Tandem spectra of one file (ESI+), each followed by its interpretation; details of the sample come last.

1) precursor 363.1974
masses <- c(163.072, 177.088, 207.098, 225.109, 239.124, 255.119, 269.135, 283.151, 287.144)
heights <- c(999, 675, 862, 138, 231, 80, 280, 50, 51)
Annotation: C13H27N6O6+; most likely C13H26N6O6 as [M+H]+. No structure assigned. Class: Organonitrogen compounds. (p = 0.94). Retention time: 3.4 min.
Peak formulas, by exact mass: m/z 283.151 C11H19N6O3+ loss of C2H8O3; m/z 269.135 C10H17N6O3+ loss of C3H10O3; m/z 177.088 C7H9N6+; m/z 163.072 C6H7N6+
Candidates for C13H26N6O6 [M+H]+, with the chance of each: 46% COCN(CO)c1nc(N(CO)COC)nc(N(COC)COC)n1; 23% COCN(COC)c1nc(N(CO)CO)nc(N(COC)COC)n1; 31% none of these

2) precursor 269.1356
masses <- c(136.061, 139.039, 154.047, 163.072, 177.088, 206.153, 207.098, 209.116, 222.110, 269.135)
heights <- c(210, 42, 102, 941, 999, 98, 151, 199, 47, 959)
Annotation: Composition C12H22NaO5+; not identified further. This ion alone may not settle the call. (p = 0.91). Retention time: 3.4 min.
Peak formulas, by exact mass: m/z 269.135 precursor; m/z 209.116 C12H17O3+ loss of H5NaO2; m/z 207.098 C10H16NaO3+ loss of C2H6O2; m/z 177.088 C9H14NaO2+ loss of C3H8O3; m/z 163.072 C8H12NaO2+; m/z 139.039 C7H7O3+

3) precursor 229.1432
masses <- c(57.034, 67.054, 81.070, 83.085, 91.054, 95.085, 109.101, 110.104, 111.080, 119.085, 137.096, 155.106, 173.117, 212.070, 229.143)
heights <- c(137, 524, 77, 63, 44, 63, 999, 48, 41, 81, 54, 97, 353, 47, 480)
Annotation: C12H21O4+; most likely C12H20O4 as [M+H]+. No structure assigned. (p = 0.95). Retention time: 3.4 min.
Peak formulas, by exact mass: m/z 229.143 precursor; m/z 173.117 C9H17O3+ loss of C3H4O; m/z 155.106 C9H15O2+ loss of C3H6O2; m/z 137.096 C9H13O+ loss of C3H8O3; m/z 119.085 C9H11+; m/z 111.080 C7H11O+; m/z 109.101 C8H13+; m/z 95.085 C7H11+; m/z 91.054 C7H7+; m/z 83.085 C6H11+; m/z 81.070 C6H9+; m/z 67.054 C5H7+; m/z 57.034 C3H5O+

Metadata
Organism or sample type: Alternaria
Mass spectrometer: Q Exactive
Study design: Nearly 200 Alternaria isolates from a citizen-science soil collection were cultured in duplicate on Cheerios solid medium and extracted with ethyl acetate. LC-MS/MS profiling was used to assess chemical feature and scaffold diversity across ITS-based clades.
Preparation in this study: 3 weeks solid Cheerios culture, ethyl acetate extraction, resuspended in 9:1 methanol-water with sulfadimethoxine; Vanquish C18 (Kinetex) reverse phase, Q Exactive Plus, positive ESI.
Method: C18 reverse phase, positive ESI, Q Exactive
Material: fungal culture extract
Extract: ethyl acetate
Time: 3 weeks
Data set: Chemical and Genetic Fungal Diversity
